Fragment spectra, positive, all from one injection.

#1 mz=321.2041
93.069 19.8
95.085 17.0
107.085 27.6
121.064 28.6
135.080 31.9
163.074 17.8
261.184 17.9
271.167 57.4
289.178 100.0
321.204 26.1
Composition C19H29O4+; not identified further. Confidence 1.00. Observed at 8.0 min.
Peak formulas, by exact mass: 93.069 = C7H9+; 95.085 = C7H11+; 107.085 = C8H11+; 121.064 = C8H9O+; 135.080 = C9H11O+; 163.074 = C10H11O2+; 261.184 = C17H25O2+; 271.167 = C18H23O2+; 289.178 = C18H25O3+; 321.204 = C19H29O4+ (precursor)

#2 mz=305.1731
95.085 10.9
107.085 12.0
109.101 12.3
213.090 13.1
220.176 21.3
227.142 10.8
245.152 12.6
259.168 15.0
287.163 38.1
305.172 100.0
Composition C18H25O4+; not identified further. Confidence 0.99. Observed at 7.8 min.
Candidates for C18H24O4 [M+H]+, with the chance of each: 50% C=C1CCC(C2CC(=O)OC2=O)C(=O)CCC2C1CC2(C)C; 12% CC(C=CC1(O)C(C)=C(C2CC2)C(=O)CC1(C)C)=CC(=O)O; 38% other
Peak formulas, by exact mass: 95.085 = C7H11+; 107.085 = C8H11+; 109.101 = C8H13+; 227.142 = C16H19O+; 245.152 = C16H21O2+; 259.168 = C17H23O2+; 287.163 = C18H23O3+; 305.172 = C18H25O4+ (precursor)

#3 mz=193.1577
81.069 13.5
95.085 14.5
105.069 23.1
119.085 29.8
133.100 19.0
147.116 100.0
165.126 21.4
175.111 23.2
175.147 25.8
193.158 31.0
Composition C13H21O+; not identified further. May be an in-source fragment. Confidence 1.00. Observed at 7.8 min.
Peak formulas, by exact mass: 81.069 = C6H9+; 95.085 = C7H11+; 105.069 = C8H9+; 119.085 = C9H11+; 133.100 = C10H13+; 147.116 = C11H15+; 165.126 = C11H17O+; 175.147 = C13H19+; 193.158 = C13H21O+ (precursor)

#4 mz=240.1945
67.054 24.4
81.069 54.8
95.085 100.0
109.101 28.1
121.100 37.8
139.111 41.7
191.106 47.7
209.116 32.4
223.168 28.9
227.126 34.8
Composition C14H26NO2+; not identified further. Confidence 0.99. Observed at 8.0 min.
Peak formulas, by exact mass: 67.054 = C5H7+; 81.069 = C6H9+; 95.085 = C7H11+; 109.101 = C8H13+; 139.111 = C9H15O+; 223.168 = C14H23O2+

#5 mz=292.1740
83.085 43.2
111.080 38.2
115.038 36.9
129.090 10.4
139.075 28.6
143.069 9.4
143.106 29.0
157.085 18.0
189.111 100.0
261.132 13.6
Composition C13H26NO6+; not identified further. Confidence 0.99. Observed at 7.8 min.
Peak formulas, by exact mass: 83.085 = C6H11+; 111.080 = C7H11O+; 115.038 = C5H7O3+; 129.090 = C7H13O2+; 139.075 = C8H11O2+; 143.069 = C7H11O3+; 143.106 = C8H15O2+; 157.085 = C8H13O3+; 189.111 = C9H17O4+; 261.132 = C12H21O6+

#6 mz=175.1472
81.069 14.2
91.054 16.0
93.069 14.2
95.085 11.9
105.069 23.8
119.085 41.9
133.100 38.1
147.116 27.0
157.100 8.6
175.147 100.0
Composition C13H19+; not identified further. Confidence 1.00. Observed at 7.8 min.
Candidates for C13H20O [M+H-H2O]+, with the chance of each: 12% 2,5,5-trimethyl-1,3,6,7-tetrahydronaphthalen-2-ol, CC1(O)CC=C2C(=CCCC2(C)C)C1; 3% CC1=CC2=CC(O)CC(C)(C)C2CC1 (in silico); 85% other
Peak formulas, by exact mass: 81.069 = C6H9+; 91.054 = C7H7+; 93.069 = C7H9+; 95.085 = C7H11+; 105.069 = C8H9+; 119.085 = C9H11+; 133.100 = C10H13+; 147.116 = C11H15+; 175.147 = C13H19+ (precursor)

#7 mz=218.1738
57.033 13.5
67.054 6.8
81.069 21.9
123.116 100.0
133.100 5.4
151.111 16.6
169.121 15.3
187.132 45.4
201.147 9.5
Composition C11H24NO3+; not identified further. Confidence 1.00. Observed at 7.9 min.
Peak formulas, by exact mass: 57.033 = C3H5O+; 67.054 = C5H7+; 81.069 = C6H9+; 123.116 = C9H15+; 133.100 = C10H13+; 151.111 = C10H15O+; 169.121 = C10H17O2+; 187.132 = C10H19O3+; 201.147 = C11H21O3+

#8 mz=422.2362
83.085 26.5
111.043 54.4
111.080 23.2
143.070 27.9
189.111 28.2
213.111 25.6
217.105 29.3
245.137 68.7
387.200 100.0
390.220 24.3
Ion C19H36NO9+, likely [M+NH4]+ of C19H32O9; structure open. Confidence 0.99. Observed at 7.9 min.
Peak formulas, by exact mass: 83.085 = C6H11+; 111.043 = C6H7O2+; 111.080 = C7H11O+; 143.070 = C7H11O3+; 189.111 = C9H17O4+; 213.111 = C11H17O4+; 217.105 = C10H17O5+; 245.137 = C12H21O5+; 387.200 = C19H31O8+

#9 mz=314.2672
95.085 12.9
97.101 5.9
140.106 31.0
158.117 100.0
Composition C18H36NO3+; not identified further. Confidence 1.00. Observed at 7.9 min.
Peak formulas, by exact mass: 95.085 = C7H11+; 97.101 = C7H13+; 140.106 = C8H14NO+; 158.117 = C8H16NO2+

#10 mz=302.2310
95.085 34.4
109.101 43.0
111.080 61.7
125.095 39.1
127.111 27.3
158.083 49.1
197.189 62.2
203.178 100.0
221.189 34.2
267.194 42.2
Ion C16H32NO4+, likely [M+NH4]+ of C16H28O4; structure open. Confidence 0.94. Observed at 7.8 min.
Peak formulas, by exact mass: 95.085 = C7H11+; 109.101 = C8H13+; 111.080 = C7H11O+; 125.095 = C8H13O+; 127.111 = C8H15O+; 197.189 = C13H25O+; 203.178 = C15H23+; 221.189 = C15H25O+; 267.194 = C16H27O3+

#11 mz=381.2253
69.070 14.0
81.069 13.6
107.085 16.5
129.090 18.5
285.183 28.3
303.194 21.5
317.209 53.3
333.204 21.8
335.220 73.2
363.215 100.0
Composition C21H33O6+; not identified further. Confidence 0.99. Observed at 7.8 min.
Peak formulas, by exact mass: 69.070 = C5H9+; 81.069 = C6H9+; 107.085 = C8H11+; 129.090 = C7H13O2+; 285.183 = C19H25O2+; 303.194 = C19H27O3+; 317.209 = C20H29O3+; 333.204 = C20H29O4+; 335.220 = C20H31O4+; 363.215 = C21H31O5+

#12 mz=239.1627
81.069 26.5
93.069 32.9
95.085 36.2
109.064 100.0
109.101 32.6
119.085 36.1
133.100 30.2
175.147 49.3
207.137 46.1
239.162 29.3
Composition C14H23O3+; not identified further. Confidence 1.00. Observed at 7.9 min.
Peak formulas, by exact mass: 81.069 = C6H9+; 93.069 = C7H9+; 95.085 = C7H11+; 109.064 = C7H9O+; 109.101 = C8H13+; 119.085 = C9H11+; 133.100 = C10H13+; 175.147 = C13H19+; 207.137 = C13H19O2+; 239.162 = C14H23O3+ (precursor)

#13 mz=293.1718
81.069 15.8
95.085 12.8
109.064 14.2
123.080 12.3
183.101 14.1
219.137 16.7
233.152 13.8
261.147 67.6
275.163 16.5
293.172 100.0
Composition C17H25O4+; not identified further. Confidence 1.00. Observed at 7.9 min.
Peak formulas, by exact mass: 81.069 = C6H9+; 95.085 = C7H11+; 109.064 = C7H9O+; 123.080 = C8H11O+; 183.101 = C10H15O3+; 219.137 = C14H19O2+; 233.152 = C15H21O2+; 261.147 = C16H21O3+; 275.163 = C17H23O3+; 293.172 = C17H25O4+ (precursor)

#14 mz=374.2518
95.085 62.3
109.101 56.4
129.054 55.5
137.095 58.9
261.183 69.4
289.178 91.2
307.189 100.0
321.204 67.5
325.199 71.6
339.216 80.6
Ion C19H36NO6+, likely [M+NH4]+ of C19H32O6; structure open. Confidence 0.99. Observed at 7.9 min.
Peak formulas, by exact mass: 95.085 = C7H11+; 109.101 = C8H13+; 129.054 = C6H9O3+; 137.095 = C9H13O+; 261.183 = C17H25O2+; 289.178 = C18H25O3+; 307.189 = C18H27O4+; 321.204 = C19H29O4+; 325.199 = C18H29O5+

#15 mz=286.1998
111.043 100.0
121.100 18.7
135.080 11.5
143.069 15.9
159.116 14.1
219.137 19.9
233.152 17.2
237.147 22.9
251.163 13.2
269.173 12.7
Composition C15H28NO4+; not identified further. Confidence 1.00. Observed at 7.9 min.
Peak formulas, by exact mass: 111.043 = C6H7O2+; 135.080 = C9H11O+; 143.069 = C7H11O3+; 159.116 = C12H15+; 219.137 = C14H19O2+; 233.152 = C15H21O2+; 237.147 = C14H21O3+; 251.163 = C15H23O3+; 269.173 = C15H25O4+

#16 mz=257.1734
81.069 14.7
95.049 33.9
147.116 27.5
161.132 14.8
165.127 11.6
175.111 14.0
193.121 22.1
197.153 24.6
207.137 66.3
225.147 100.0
Ion C14H25O4+, likely [M+H]+ of C14H24O4; structure open. Confidence 0.98. Observed at 7.8 min.
Peak formulas, by exact mass: 81.069 = C6H9+; 95.049 = C6H7O+; 147.116 = C11H15+; 161.132 = C12H17+; 165.127 = C11H17O+; 175.111 = C12H15O+; 193.121 = C12H17O2+; 197.153 = C12H21O2+; 207.137 = C13H19O2+; 225.147 = C13H21O3+

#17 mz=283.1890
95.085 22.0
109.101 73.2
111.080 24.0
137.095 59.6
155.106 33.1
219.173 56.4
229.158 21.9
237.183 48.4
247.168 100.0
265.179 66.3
Composition C16H27O4+; not identified further. Confidence 0.99. Observed at 7.8 min.
Peak formulas, by exact mass: 95.085 = C7H11+; 109.101 = C8H13+; 111.080 = C7H11O+; 137.095 = C9H13O+; 155.106 = C9H15O2+; 219.173 = C15H23O+; 229.158 = C16H21O+; 237.183 = C15H25O2+; 247.168 = C16H23O2+; 265.179 = C16H25O3+

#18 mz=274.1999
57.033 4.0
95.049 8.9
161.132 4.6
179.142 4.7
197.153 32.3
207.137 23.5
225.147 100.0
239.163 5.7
Composition C14H28NO4+; not identified further. Confidence 1.00. Observed at 7.8 min.
Peak formulas, by exact mass: 57.033 = C3H5O+; 95.049 = C6H7O+; 161.132 = C12H17+; 179.142 = C12H19O+; 197.153 = C12H21O2+; 207.137 = C13H19O2+; 225.147 = C13H21O3+; 239.163 = C14H23O3+

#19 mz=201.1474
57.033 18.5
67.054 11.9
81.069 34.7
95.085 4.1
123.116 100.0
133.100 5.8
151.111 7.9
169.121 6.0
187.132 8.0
Ion C11H21O3+, likely [M+H]+ of C11H20O3; structure open. Confidence 0.94. Observed at 7.9 min.
Peak formulas, by exact mass: 57.033 = C3H5O+; 67.054 = C5H7+; 81.069 = C6H9+; 95.085 = C7H11+; 123.116 = C9H15+; 133.100 = C10H13+; 151.111 = C10H15O+; 169.121 = C10H17O2+; 187.132 = C10H19O3+

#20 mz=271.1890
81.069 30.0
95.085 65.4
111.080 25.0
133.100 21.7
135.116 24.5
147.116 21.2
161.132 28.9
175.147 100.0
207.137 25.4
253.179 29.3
Ion C15H27O4+, likely [M+H]+ of C15H26O4; structure open. Confidence 0.86. Observed at 7.8 min.
Peak formulas, by exact mass: 81.069 = C6H9+; 95.085 = C7H11+; 111.080 = C7H11O+; 133.100 = C10H13+; 135.116 = C10H15+; 147.116 = C11H15+; 161.132 = C12H17+; 175.147 = C13H19+; 207.137 = C13H19O2+; 253.179 = C15H25O3+

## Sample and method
Listed for the study as a whole: environmental samples, Synechococcus
Acquired on: Q Exactive Plus
Study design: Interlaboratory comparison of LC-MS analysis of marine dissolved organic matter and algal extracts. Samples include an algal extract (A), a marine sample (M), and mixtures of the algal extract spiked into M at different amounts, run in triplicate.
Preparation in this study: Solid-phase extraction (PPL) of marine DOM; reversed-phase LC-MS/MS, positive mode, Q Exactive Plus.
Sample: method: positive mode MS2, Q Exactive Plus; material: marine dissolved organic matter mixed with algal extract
Project: DOM Inter-Laboratory-LCMS-2021-Lab030
Tags: DOM, Interlab study
Accession: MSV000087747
